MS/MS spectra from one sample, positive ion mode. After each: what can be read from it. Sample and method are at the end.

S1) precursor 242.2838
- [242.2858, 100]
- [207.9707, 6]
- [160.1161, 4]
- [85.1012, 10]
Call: The ion is C16H36N+. Likely class: Organonitrogen compounds. It comes off at 719 s.

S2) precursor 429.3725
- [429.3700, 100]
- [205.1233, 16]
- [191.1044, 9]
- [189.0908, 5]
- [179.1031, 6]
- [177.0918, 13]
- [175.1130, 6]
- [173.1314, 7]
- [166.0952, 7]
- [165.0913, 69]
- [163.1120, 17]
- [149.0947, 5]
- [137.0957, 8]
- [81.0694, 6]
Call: Fragment formulas: 205.1233 C13H17O2+, 177.0918 C11H13O2+, 165.0913 C10H13O2+, 163.1120 C11H15O+. The ion is C29H49O2+. Likely class: Prenol lipids. It comes off at 490 s.
Ranked candidates for C29H48O2 [M+H]+: Cc1c(C)c2c(c(C)c1O)CCC(C)(C=CCC(C)CCCC(C)CCCC(C)C)O2 0.26 | none of these 0.74

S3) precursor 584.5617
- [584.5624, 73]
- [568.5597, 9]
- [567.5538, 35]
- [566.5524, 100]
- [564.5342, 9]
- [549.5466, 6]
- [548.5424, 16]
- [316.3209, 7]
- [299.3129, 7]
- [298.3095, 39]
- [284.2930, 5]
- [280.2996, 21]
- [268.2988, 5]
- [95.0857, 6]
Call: Ion C36H74NO4+, likely [M+H]+ of C36H73NO4; structure open. Likely class: Sphingolipids. It comes off at 526 s.

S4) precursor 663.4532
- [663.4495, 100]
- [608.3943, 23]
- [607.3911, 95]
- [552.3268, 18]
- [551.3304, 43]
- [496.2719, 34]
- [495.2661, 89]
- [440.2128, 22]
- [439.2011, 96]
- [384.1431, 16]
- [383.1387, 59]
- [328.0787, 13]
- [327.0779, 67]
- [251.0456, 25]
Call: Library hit: Tris(2,4-di-tert-butylphenyl)phosphate; C42H63O4P; [M+H]+; CC(C)(C)c1ccc(OP(=O)(Oc2ccc(C(C)(C)C)cc2C(C)(C)C)Oc2ccc(C(C)(C)C)cc2C(C)(C)C)c(C(C)(C)C)c1. Class: Organic acids and derivatives > Organic phosphoric acids and derivatives. It comes off at 553 s.

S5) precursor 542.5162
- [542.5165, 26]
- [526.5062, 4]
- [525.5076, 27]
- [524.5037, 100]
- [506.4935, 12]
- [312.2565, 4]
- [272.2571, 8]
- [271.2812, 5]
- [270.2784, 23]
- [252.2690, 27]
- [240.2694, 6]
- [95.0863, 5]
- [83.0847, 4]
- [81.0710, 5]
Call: Ion C33H68NO4+, likely [M+H]+ of C33H67NO4; structure open. Likely class: Sphingolipids. It comes off at 497 s.

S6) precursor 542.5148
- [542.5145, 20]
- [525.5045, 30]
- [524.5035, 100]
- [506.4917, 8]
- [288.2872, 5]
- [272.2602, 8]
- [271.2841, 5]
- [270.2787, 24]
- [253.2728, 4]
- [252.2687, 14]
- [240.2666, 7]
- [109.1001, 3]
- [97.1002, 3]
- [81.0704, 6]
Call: Assigned ions: 524.5035 C33H66NO3+, 270.2787 C17H36NO+, 252.2687 C17H34N+. Ion C33H68NO4+, likely [M+H]+ of C33H67NO4; structure open. Likely class: Sphingolipids. It comes off at 499 s.

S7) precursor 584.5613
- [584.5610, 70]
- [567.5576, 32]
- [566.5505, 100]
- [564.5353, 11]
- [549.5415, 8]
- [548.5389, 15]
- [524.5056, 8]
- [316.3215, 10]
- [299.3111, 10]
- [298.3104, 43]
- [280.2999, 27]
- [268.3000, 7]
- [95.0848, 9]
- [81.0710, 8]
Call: Peaks explained: 566.5505 C36H72NO3+, 548.5389 C36H70NO2+, 298.3104 C19H40NO+, 280.2999 C19H38N+. Ion C36H74NO4+, likely [M+H]+ of C36H73NO4; structure open. Likely class: Sphingolipids. It comes off at 525 s.

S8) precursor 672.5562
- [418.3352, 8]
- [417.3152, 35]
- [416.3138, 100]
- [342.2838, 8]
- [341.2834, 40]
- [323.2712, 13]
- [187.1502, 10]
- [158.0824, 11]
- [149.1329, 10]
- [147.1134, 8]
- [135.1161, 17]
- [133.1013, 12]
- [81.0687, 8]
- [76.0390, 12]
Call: Peaks explained: 416.3138 C26H42NO3+, 341.2834 C24H37O+, 323.2712 C24H35+, 135.1161 C10H15+. Ion C42H74NO5+, likely [M+H]+ of C42H73NO5; structure open. Likely class: Steroids and steroid derivatives. It comes off at 564 s.
Ranked candidates for C42H73NO5 [M+H]+: CCCCCCCCCCCCCCCC(=O)OC1CCC2(C)C(CCC3C2CCC2(C)C(C(C)CCC(=O)NCC(=O)O)CCC32)C1 0.53 | CCCCCCCCCCCCCCCC(=O)OC1CC2C(CCC3CCCCC32C)C2CCC(C(C)CCC(=O)NCC(=O)O)C12C (in silico) 0.03 | none of these 0.44

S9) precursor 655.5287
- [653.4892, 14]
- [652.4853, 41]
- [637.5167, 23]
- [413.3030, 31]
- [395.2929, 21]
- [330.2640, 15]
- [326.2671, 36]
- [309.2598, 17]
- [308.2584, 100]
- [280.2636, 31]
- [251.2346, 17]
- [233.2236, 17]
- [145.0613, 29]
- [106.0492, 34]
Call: Main product ions: 413.3030 C22H41N2O5+, 326.2671 C19H36NO3+, 308.2584 C19H34NO2+, 280.2636 C18H34NO+, 145.0613 C5H9N2O3+, 106.0492 C3H8NO3+. Ion C37H71N2O7+, likely [M+H]+ of C37H70N2O7; structure open. Likely class: Carboxylic acids and derivatives. It comes off at 480 s.
Ranked candidates for C37H70N2O7 [M+H]+: CC(C)CCCCCCCCCCCC(=O)OC(CCCCCCCCCCCC(C)C)CC(=O)NCC(=O)NC(CO)C(=O)O 0.45 | NAGlySer 15:0/17:0, CCCCCCCCCCCCCCC(=O)OC(CCCCCCCC)CCCCCCCC(=O)NCC(=O)NC(CO)C(=O)O 0.07 | none of these 0.48

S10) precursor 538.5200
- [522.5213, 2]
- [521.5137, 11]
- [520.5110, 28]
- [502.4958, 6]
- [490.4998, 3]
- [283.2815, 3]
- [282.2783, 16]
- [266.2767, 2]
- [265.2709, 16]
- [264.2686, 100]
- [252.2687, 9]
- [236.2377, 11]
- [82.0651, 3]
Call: Peaks explained: 520.5110 C34H66NO2+, 282.2783 C18H36NO+, 264.2686 C18H34N+, 236.2377 C16H30N+. Head-group and chain ions give ceramide: Cer 18:1;O2/16:0, C34H67NO3, [M+H]+. It comes off at 530 s.

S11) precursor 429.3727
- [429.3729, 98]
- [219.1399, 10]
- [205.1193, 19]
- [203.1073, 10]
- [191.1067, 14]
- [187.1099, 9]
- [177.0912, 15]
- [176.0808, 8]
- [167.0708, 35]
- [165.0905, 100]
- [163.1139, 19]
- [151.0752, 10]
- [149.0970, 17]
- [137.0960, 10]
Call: Assigned ions: 191.1067 C12H15O2+, 177.0912 C11H13O2+, 165.0905 C10H13O2+. The ion is C29H49O2+. It comes off at 494 s.

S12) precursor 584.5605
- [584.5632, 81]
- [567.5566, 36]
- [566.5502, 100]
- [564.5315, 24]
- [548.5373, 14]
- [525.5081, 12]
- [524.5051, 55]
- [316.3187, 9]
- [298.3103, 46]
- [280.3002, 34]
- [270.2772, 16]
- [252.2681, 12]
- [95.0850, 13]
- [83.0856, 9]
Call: Main product ions: 566.5502 C36H72NO3+, 548.5373 C36H70NO2+, 524.5051 C33H66NO3+, 298.3103 C19H40NO+, 280.3002 C19H38N+, 270.2772 C17H36NO+. [M+H]+ of Cer 36:0;O3, C36H73NO4. It comes off at 523 s.

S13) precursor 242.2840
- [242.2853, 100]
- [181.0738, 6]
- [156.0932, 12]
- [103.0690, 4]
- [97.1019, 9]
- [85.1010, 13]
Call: Peaks explained: 97.1019 C7H13+, 85.1010 C6H13+. The ion is C16H36N+. Likely class: Organonitrogen compounds. It comes off at 713 s.

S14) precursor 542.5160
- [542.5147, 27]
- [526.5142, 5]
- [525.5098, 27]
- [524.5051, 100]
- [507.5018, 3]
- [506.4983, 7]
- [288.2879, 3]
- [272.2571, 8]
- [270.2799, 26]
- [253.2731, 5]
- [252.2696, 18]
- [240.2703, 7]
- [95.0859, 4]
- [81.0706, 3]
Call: Peaks explained: 524.5051 C33H66NO3+, 272.2571 C16H34NO2+, 270.2799 C17H36NO+, 252.2696 C17H34N+. Ion C33H68NO4+, likely [M+H]+ of C33H67NO4; structure open. Likely class: Sphingolipids. It comes off at 498 s.

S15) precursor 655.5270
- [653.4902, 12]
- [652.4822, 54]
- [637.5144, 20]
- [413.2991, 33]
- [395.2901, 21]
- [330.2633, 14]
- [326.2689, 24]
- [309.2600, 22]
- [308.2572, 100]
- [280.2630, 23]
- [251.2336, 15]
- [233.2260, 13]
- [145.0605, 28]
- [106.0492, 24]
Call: Main product ions: 413.2991 C22H41N2O5+, 308.2572 C19H34NO2+, 145.0605 C5H9N2O3+. Ion C37H71N2O7+, likely [M+H]+ of C37H70N2O7; structure open. Likely class: Carboxylic acids and derivatives. It comes off at 479 s.
Ranked candidates for C37H70N2O7 [M+H]+: CC(C)CCCCCCCCCCCC(=O)OC(CCCCCCCCCCCC(C)C)CC(=O)NCC(=O)NC(CO)C(=O)O 0.45 | NAGlySer 15:0/17:0, CCCCCCCCCCCCCCC(=O)OC(CCCCCCCC)CCCCCCCC(=O)NCC(=O)NC(CO)C(=O)O 0.07 | none of these 0.48

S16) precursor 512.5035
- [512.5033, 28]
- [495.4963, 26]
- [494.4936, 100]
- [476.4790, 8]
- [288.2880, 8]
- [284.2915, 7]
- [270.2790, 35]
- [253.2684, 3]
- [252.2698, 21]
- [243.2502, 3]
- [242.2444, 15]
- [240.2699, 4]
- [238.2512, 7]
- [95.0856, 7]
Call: Fragments: 494.4936 C32H64NO2+, 270.2790 C17H36NO+, 252.2698 C17H34N+. Ion C32H66NO3+, likely [M+H]+ of C32H65NO3; structure open. Likely class: Sphingolipids. It comes off at 504 s.

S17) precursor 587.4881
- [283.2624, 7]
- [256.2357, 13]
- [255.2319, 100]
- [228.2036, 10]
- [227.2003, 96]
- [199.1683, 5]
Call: Fragment formulas: 283.2624 C18H35O2+, 255.2319 C16H31O2+, 227.2003 C14H27O2+, 199.1683 C12H23O2+. Ion formula probably C34H67O7+. It comes off at 513 s.

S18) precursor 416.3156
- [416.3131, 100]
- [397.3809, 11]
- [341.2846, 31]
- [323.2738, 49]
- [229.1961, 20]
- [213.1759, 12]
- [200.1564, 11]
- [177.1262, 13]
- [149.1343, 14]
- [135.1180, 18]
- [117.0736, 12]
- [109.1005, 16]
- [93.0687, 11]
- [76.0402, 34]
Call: Fragments: 341.2846 C24H37O+, 323.2738 C24H35+, 229.1961 C17H25+, 177.1262 C12H17O+, 109.1005 C8H13+, 76.0402 C2H6NO2+. The ion is C26H42NO3+. Likely class: Steroids and steroid derivatives. It comes off at 568 s.

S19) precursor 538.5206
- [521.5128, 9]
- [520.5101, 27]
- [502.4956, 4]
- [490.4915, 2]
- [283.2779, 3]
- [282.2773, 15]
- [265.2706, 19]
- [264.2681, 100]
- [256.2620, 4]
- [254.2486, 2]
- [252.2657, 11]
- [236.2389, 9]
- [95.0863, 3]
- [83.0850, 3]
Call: Peaks explained: 520.5101 C34H66NO2+, 502.4956 C34H64NO+, 282.2773 C18H36NO+, 264.2681 C18H34N+, 256.2620 C16H34NO+. Lipid: Cer 18:1;O2/16:0 (C34H67NO3, [M+H]+). It comes off at 529 s.

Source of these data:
Organism: Homo sapiens
Acquired on: maXis
Sample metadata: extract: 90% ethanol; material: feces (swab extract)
Study: AMG 500 09202016
MassIVE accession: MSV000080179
